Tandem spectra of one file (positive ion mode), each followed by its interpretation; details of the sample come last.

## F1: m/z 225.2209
55.0547 (19, C4H7+ (C11H22O lost)), 56.9652 (15), 57.0703 (61, C4H9+ (C11H20O lost)), 67.0545 (21, C5H7+ (C10H22O lost)), 69.0701 (26, C5H9+ (C10H20O lost)), 71.0494 (9, C4H7O+ (C11H22 lost)), 71.0857 (16, C5H11+ (C10H18O lost)), 81.0700 (44, C6H9+ (C9H20O lost)), 83.0855 (20, C6H11+ (C9H18O lost)), 84.9598 (19), 85.1012 (100, C6H13+ (C9H16O lost)), 95.0855 (63, C7H11+ (C8H18O lost)), 97.1012 (25, C7H13+ (C8H16O lost)), 98.9753 (9), 109.1012 (38, C8H13+ (C7H16O lost)), 113.0960 (73, C7H13O+ (C8H16 lost)), 116.9857 (12), 123.1168 (23, C9H15+ (C6H14O lost)), 133.1012 (8), 134.9960 (8), 143.9967 (12), 162.0075 (31), 172.1114 (42), 181.1166 (60), 184.9693 (15), 189.1637 (14), 207.2103 (9, C15H27+ (H2O lost)), 225.2209 (13, C15H29O+ precursor)
ID: Composition C15H29O+; not identified further. Confidence 0.99. Retention 6.3 min.

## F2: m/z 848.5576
57.0703 (2), 71.0858 (1), 81.0700 (1), 87.0441 (6, C4H7O2+), 89.0597 (17, C4H9O2+), 95.0855 (2), 103.0389 (13, C4H7O3+), 103.0754 (1), 109.1012 (1), 131.0704 (2), 133.0858 (9), 147.0650 (1), 177.1120 (2), 227.2006 (100, C14H27O2+), 228.2039 (7)
ID: Likely formula C40H78O17 ([M+NH4]+, ion C40H82NO17+). Confidence 0.94. Retention 6.6 min.
Candidates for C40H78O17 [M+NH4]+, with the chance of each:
  CCCCCCCCCCCC(=O)OCCOCCOCCOCCOCCOCCOCCOCCOCCOCCOCCOCCOCCOCC(=O)O (in silico) (0.19)
  not listed (0.81)

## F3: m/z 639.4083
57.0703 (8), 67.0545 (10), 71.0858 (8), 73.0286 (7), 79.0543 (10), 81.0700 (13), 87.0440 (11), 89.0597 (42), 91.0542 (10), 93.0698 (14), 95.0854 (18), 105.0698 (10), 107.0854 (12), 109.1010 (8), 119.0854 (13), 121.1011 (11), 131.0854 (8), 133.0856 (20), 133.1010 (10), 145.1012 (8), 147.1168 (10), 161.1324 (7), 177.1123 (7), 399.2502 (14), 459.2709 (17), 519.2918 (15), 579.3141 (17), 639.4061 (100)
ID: No confident match or formula. Retention 6.7 min.

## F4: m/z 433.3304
69.0701 (6, C5H9+), 81.0700 (9, C6H9+), 85.0648 (7, C5H9O+), 89.0597 (6), 95.0855 (9, C7H11+), 107.0854 (7, C8H11+), 109.1012 (5, C8H13+), 113.0596 (7), 121.1012 (10, C9H13+), 125.0960 (7, C8H13O+), 135.1168 (5, C10H15+), 145.1012 (5, C11H13+), 147.1168 (13, C11H15+), 151.0753 (10), 159.1170 (9, C12H15+), 161.1325 (15, C12H17+), 163.1480 (6), 173.1324 (9, C13H17+), 253.1949 (15), 255.2104 (84, C19H27+ (C8H18O4 lost)), 256.2142 (7), 271.2052 (33, C19H27O+ (C8H18O3 lost)), 273.2209 (100, C19H29O+ (C8H16O3 lost)), 274.2241 (8), 289.2155 (10, C19H29O2+ (C8H16O2 lost)), 357.2784 (7), 415.3203 (29), 433.3329 (19, C27H45O4+ precursor)
ID: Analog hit: Tigogenin | CC1CCC2(OC1)OC1CC3C4CCC5CC(O)CCC5(C)C4CCC3(C)C1C2C | [M+H]+ | delta +15.9949 | +O. Ion C27H45O4+, neutral C27H44O4. The scaffold is a hypothesis. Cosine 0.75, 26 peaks. Retention 6.7 min.

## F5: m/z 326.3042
55.0547 (11, C4H7+), 56.0500 (4, C3H6N+), 57.0703 (9, C4H9+), 67.0545 (13, C5H7+), 69.0701 (18, C5H9+), 71.0856 (6, C5H11+), 72.0810 (25, C4H10N+), 81.0700 (27, C6H9+), 83.0856 (13, C6H11+), 85.1013 (4), 89.0596 (60), 90.0913 (100, C4H12NO+), 93.0699 (4), 95.0855 (29, C7H11+), 97.1013 (11, C7H13+), 102.0550 (4), 109.1011 (21, C8H13+), 111.1169 (4, C8H15+), 121.1011 (5, C9H13+), 123.1166 (15, C9H15+), 133.0859 (28), 135.1171 (4), 137.1326 (7, C10H17+ (C10H23NO2 lost)), 151.1482 (4, C11H19+ (C9H21NO2 lost)), 177.1121 (5), 207.2110 (4), 308.2934 (3), 326.3071 (14, C20H40NO2+ precursor)
ID: Tentative composition C20H40NO2+. Confidence 0.85. Retention 7.1 min.

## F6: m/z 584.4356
57.0703 (6, C4H9+), 59.0495 (13, C3H7O+), 67.0545 (5, C5H7+), 71.0858 (8, C5H11+), 73.0286 (6, C3H5O2+), 79.0543 (4, C6H7+), 81.0700 (9, C6H9+), 85.1012 (5, C6H13+), 87.0441 (11, C4H7O2+), 89.0597 (24, C4H9O2+), 91.0542 (3), 93.0698 (5, C7H9+), 95.0855 (9, C7H11+), 103.0753 (8, C5H11O2+), 105.0698 (3), 107.0855 (7, C8H11+), 109.1011 (5, C8H13+), 119.0854 (4, C9H11+), 121.0646 (3), 121.1011 (6, C9H13+), 133.0858 (13), 133.1009 (5), 135.1169 (5, C10H15+), 147.1165 (4), 177.1122 (5, C8H17O4+), 227.2005 (100, C14H27O2+), 228.2038 (8), 255.2316 (7, C16H31O2+)
ID: Likely formula C29H58O10 ([M+NH4]+, ion C29H62NO10+). Confidence 0.90. Retention 7.1 min.
Candidates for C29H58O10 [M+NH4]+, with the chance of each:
  CCCCCCCCCCCC(=O)OCCOCCOCCOCCOCCOCCOCCOCCOC (0.41)
  not listed (0.59)

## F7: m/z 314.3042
55.0547 (4), 57.0703 (4, C4H9+), 67.0546 (1, C5H7+), 69.0702 (2, C5H9+), 71.0858 (3, C5H11+), 72.0810 (24), 76.0394 (2), 81.0700 (3, C6H9+), 83.0855 (1, C6H11+), 85.1011 (2, C6H13+), 90.0913 (100, C4H12NO+), 91.0944 (1), 95.0854 (4, C7H11+), 97.1012 (1, C7H13+), 109.1012 (2, C8H13+), 254.2475 (2), 296.2939 (2, C19H38NO+ (H2O lost)), 297.2778 (3, C19H37O2+ (NH3 lost)), 314.3045 (13, C19H40NO2+ precursor)
ID: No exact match. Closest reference: Pentadecanoyl Ethanolamide, CCCCCCCCCCCCCCC(=O)NCCO ([M+H]+ 286.2741), shifted by +28.0313 (+C2H4). That gives C19H39NO2 ([M+H]+). Most simply C2H4 more (chain two carbons longer, or two methyls), position undetermined. The scaffold is a hypothesis. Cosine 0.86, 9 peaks. Retention 7.1 min.

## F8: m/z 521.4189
55.0183 (19, C3H3O+), 55.0547 (19, C4H7+), 57.0703 (13, C4H9+), 67.0545 (22, C5H7+), 69.0702 (100, C5H9+), 81.0700 (42, C6H9+), 83.0856 (23, C6H11+), 93.0698 (24, C7H9+), 95.0855 (42, C7H11+), 97.1011 (21, C7H13+), 105.0699 (12, C8H9+), 107.0854 (19, C8H11+), 109.1011 (28, C8H13+), 111.1168 (13, C8H15+), 119.0854 (18, C9H11+), 121.1011 (33, C9H13+), 123.1167 (18, C9H15+), 133.1011 (24), 135.1166 (17, C10H15+), 139.1117 (47, C9H15O+), 147.1167 (19, C11H15+), 189.1637 (24, C14H21+), 207.1742 (24, C14H23O+), 235.2054 (13, C16H27O+), 279.2310 (11, C18H31O2+), 329.2833 (15, C23H37O+ (C9H20O4 lost)), 347.2946 (48, C23H39O2+ (C9H18O3 lost)), 521.4196 (12, C32H57O5+ precursor)
ID: Composition C32H57O5+; not identified further. Confidence 0.93. Retention 7.4 min.

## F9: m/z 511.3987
57.0703 (12, C4H9+), 67.0545 (14, C5H7+), 69.0701 (14, C5H9+), 71.0858 (9, C5H11+), 81.0699 (23, C6H9+), 83.0856 (13, C6H11+), 85.1012 (10, C6H13+), 89.0597 (17), 93.0698 (10, C7H9+), 95.0854 (26, C7H11+), 97.1012 (8, C7H13+), 101.0597 (8, C5H9O2+), 107.0854 (10, C8H11+), 109.1012 (13, C8H13+), 117.0907 (8, C6H13O2+), 119.0855 (10, C9H11+), 121.1012 (14, C9H13+), 123.1167 (8, C9H15+), 133.0860 (9), 133.1010 (9), 135.1166 (9, C10H15+), 142.9384 (10), 147.1167 (7, C11H15+), 227.2005 (100, C14H27O2+), 228.2038 (24), 255.2316 (48, C16H31O2+), 256.2352 (15), 345.2791 (8)
ID: Tentative composition C30H55O6+. Confidence 0.63. Retention 7.4 min.

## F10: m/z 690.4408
67.0545 (47, C5H7+), 79.0543 (30, C6H7+), 81.0700 (80, C6H9+), 87.0441 (37, C4H7O2+), 89.0597 (76, C4H9O2+), 93.0699 (43, C7H9+), 95.0854 (100, C7H11+), 105.0698 (25, C8H9+), 107.0855 (54, C8H11+), 109.1011 (62, C8H13+), 119.0854 (35, C9H11+), 121.1011 (83, C9H13+), 123.1166 (34, C9H15+), 133.0860 (37), 133.1010 (45), 135.1166 (63, C10H15+), 145.1011 (22, C11H13+), 147.1167 (41, C11H15+), 149.1324 (50, C11H17+), 159.1168 (24, C12H15+), 161.1324 (44, C12H17+), 163.1480 (35, C12H19+), 175.1479 (36, C13H19+), 189.1636 (31, C14H21+), 203.1796 (29, C15H23+), 217.1952 (22, C16H25+), 313.2881 (87, C23H37+), 373.3098 (37, C25H41O2+)
ID: Ion C35H64NO12+; neutral C35H60O12, RDBE 6; structure open. Retention 7.4 min.

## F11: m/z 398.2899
55.0547 (3), 57.0703 (31, C4H9+), 67.0545 (3), 69.0702 (5, C5H9+), 71.0858 (68, C5H11+), 73.0286 (100, C3H5O2+), 81.0698 (5, C6H9+), 83.0856 (3), 85.1012 (46, C6H13+), 89.0597 (15), 93.0697 (6, C7H9+), 95.0853 (6, C7H11+), 109.1011 (5, C8H13+), 116.9859 (3), 117.0547 (4, C5H9O3+), 121.0647 (37, C8H9O+), 127.1481 (3), 133.0856 (10), 133.1012 (3), 135.0806 (5, C9H11O+), 139.0753 (3), 165.0909 (29, C10H13O2+), 175.1116 (6, C12H15O+), 183.1016 (2), 227.1277 (34, C12H19O4+ (C10H21NO lost)), 255.1222 (16, C13H19O5+ (C9H21N lost)), 291.2311 (6, C19H31O2+ (C3H9NO3 lost)), 352.3571 (14)
ID: Likely formula C22H36O5 ([M+NH4]+, ion C22H40NO5+). Confidence 0.95. Retention 7.4 min.

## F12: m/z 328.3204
55.0547 (4, C4H7+), 57.0703 (3, C4H9+), 67.0545 (1, C5H7+), 71.0858 (3, C5H11+), 72.0810 (24, C4H10N+), 81.0700 (2, C6H9+), 85.1012 (2, C6H13+), 89.0597 (1), 90.0913 (100, C4H12NO+), 91.0945 (2), 95.0854 (2, C7H11+), 109.1010 (1, C8H13+), 257.2471 (1), 310.3095 (2, C20H40NO+ (H2O lost)), 311.2927 (3), 328.3205 (11, C20H42NO2+ precursor)
ID: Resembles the [M+H]+ spectrum of Palmitoylethanolamide (CCCCCCCCCCCCCCCC(=O)NCCO, m/z 300.2897); the precursor differs by +C2H4. That gives C20H41NO2 ([M+H]+). Reads as C2H4 more (chain two carbons longer, or two methyls). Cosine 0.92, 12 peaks. Retention 7.6 min.

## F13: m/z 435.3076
57.0702 (2, C4H9+), 67.0544 (1, C5H7+), 69.0701 (2, C5H9+), 71.0857 (1, C5H11+), 81.0702 (3, C6H9+), 83.0102 (1), 83.0855 (2, C6H11+), 89.0595 (2), 93.0697 (1), 95.0856 (3, C7H11+), 97.1010 (2, C7H13+), 98.9842 (21), 100.1119 (1), 107.0851 (1, C8H11+), 109.1011 (2, C8H13+), 121.1016 (1, C9H13+), 123.1163 (2, C9H15+), 133.0857 (1), 135.1161 (1), 153.0545 (2, C8H9O3+), 177.1634 (2, C13H21+), 227.2014 (1), 255.2340 (1), 284.2655 (1), 315.2652 (2, C20H36NaO+ (C4H8O4 lost)), 375.2874 (15, C22H40NaO3+ (C2H4O2 lost)), 376.2907 (1), 435.3079 (100, C24H44NaO5+ precursor)
ID: Likely formula C24H44O5 ([M+Na]+, ion C24H44NaO5+). Confidence 0.96. Retention 7.7 min.

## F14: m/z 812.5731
57.0704 (3), 67.0546 (6, C5H7+), 71.0858 (3), 73.0286 (6, C3H5O2+), 79.0545 (2), 81.0700 (3), 83.0857 (2), 85.1013 (2), 87.0440 (5, C4H7O2+), 89.0597 (13, C4H9O2+), 91.0542 (3), 93.0700 (3), 95.0854 (4, C7H11+), 105.0698 (1), 107.0854 (2), 109.1012 (8, C8H13+), 117.0907 (1), 119.0855 (2), 121.1012 (2), 131.0855 (2), 133.0860 (6), 145.1011 (1), 177.1129 (2), 184.0732 (2), 199.1327 (81, C11H19O3+), 200.1359 (4), 227.2006 (100, C14H27O2+), 228.2039 (7)
ID: Likely formula C41H78O14 ([M+NH4]+, ion C41H82NO14+). Confidence 0.93. Retention 7.7 min.

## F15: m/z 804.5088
67.0545 (56, C5H7+), 69.0701 (25, C5H9+), 79.0544 (39, C6H7+), 81.0700 (84, C6H9+), 87.0441 (23), 89.0597 (52, C4H9O2+), 91.0541 (37, C7H7+), 93.0698 (60, C7H9+), 95.0854 (86, C7H11+), 105.0698 (42, C8H9+), 107.0854 (41, C8H11+), 109.1011 (55, C8H13+), 119.0855 (48, C9H11+), 121.1011 (71, C9H13+), 123.1166 (23, C9H15+), 131.0854 (42, C10H11+), 133.1011 (52), 135.1167 (49, C10H15+), 145.1010 (47, C11H13+), 147.1168 (42, C11H15+), 149.1324 (31, C11H17+), 159.1169 (32, C12H15+), 161.1323 (38, C12H17+), 173.1324 (32, C13H17+), 175.1479 (31, C13H19+), 201.1634 (26, C15H21+), 367.3358 (100), 427.3557 (33)
ID: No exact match. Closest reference: 3-Ara-28-Glc-Bayogenin, CC1(C)CCC2(C(=O)OC3OC(CO)C(O)C(O)C3O)CCC3(C)C(=CCC4C5(C)CC(O)C(OC6OCC(O)C(O)C6O)C(C)(CO)C5CCC43C)C2C1 ([M+NH4]+ 800.4791), shifted by +4.0313 (+H4). Ion C41H74NO14+, neutral C41H70O14. The formula is firmer than the structure. Retention 8.1 min.

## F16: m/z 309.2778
55.0547 (11, C4H7+), 57.0703 (5, C4H9+), 67.0545 (7, C5H7+), 69.0702 (20, C5H9+), 71.0857 (2, C5H11+), 73.0285 (3), 79.0543 (3, C6H7+), 81.0700 (10, C6H9+), 83.0856 (13, C6H11+), 85.1012 (1, C6H13+), 93.0700 (4, C7H9+), 95.0855 (11, C7H11+), 97.0647 (1, C6H9O+), 97.1012 (8, C7H13+), 99.0441 (5), 107.0857 (3, C8H11+), 109.1012 (7, C8H13+), 111.0803 (1, C7H11O+ (C13H26O lost)), 111.1168 (1, C8H15+ (C12H22O2 lost)), 119.0857 (1, C9H11+ (C11H26O2 lost)), 121.1010 (5, C9H13+ (C11H24O2 lost)), 123.0806 (1), 123.1167 (2, C9H15+ (C11H22O2 lost)), 125.0962 (1, C8H13O+ (C12H24O lost)), 133.1013 (1), 135.1172 (3, C10H15+ (C10H22O2 lost)), 147.1167 (1, C11H15+ (C9H22O2 lost)), 309.2781 (100, C20H37O2+ precursor)
ID: Level 3: related to FA 22:1, with -C2H6 (-30.0470 Da). That gives C20H36O2 ([M+H]+). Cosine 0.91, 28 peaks. Retention 8.2 min.

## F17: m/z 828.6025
57.0703 (3), 67.0546 (2), 71.0857 (8, C5H11+), 81.0699 (3), 87.0442 (3), 89.0598 (7, C4H9O2+), 93.0699 (2), 95.0855 (4), 99.0806 (1), 105.0696 (1), 109.1014 (2), 121.1010 (3), 133.0859 (4), 133.1013 (1), 143.1066 (100, C8H15O2+), 144.1101 (4), 171.1377 (9, C10H19O2+), 227.2001 (12, C14H27O2+), 255.2316 (94, C16H31O2+), 256.2352 (8), 311.2946 (5, C20H39O2+)
ID: Likely formula C42H82O14 ([M+NH4]+, ion C42H86NO14+). Confidence 0.95. Retention 8.5 min.

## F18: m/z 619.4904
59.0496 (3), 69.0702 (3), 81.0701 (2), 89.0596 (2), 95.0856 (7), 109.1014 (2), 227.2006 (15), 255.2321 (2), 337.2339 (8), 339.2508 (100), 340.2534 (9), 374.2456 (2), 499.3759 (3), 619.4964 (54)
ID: Unassigned. Retention 8.9 min.

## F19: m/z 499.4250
69.0701 (1, C5H9+), 81.0699 (1, C6H9+), 83.0853 (1, C6H11+), 95.0855 (1, C7H11+), 97.1011 (1, C7H13+), 111.1169 (1, C8H15+), 386.3788 (1), 439.4036 (2, C30H51N2+ (C2H4O2 lost)), 481.4142 (13, C32H53N2O+ (H2O lost)), 482.4182 (2), 499.4253 (100, C32H55N2O2+ precursor)
ID: Composition C32H55N2O2+; not identified further. Confidence 0.96. Retention 9.0 min.

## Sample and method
Source: Homo sapiens
MS platform: Q Exactive
Study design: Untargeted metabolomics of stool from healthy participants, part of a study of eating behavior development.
Clinical group: healthy
Extract: ethanol-water (9:1)
Material: stool
Method: C18 RP-UHPLC, Q Exactive, positive mode
Dataset: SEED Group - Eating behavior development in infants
Keywords: Metabolomics
Accession: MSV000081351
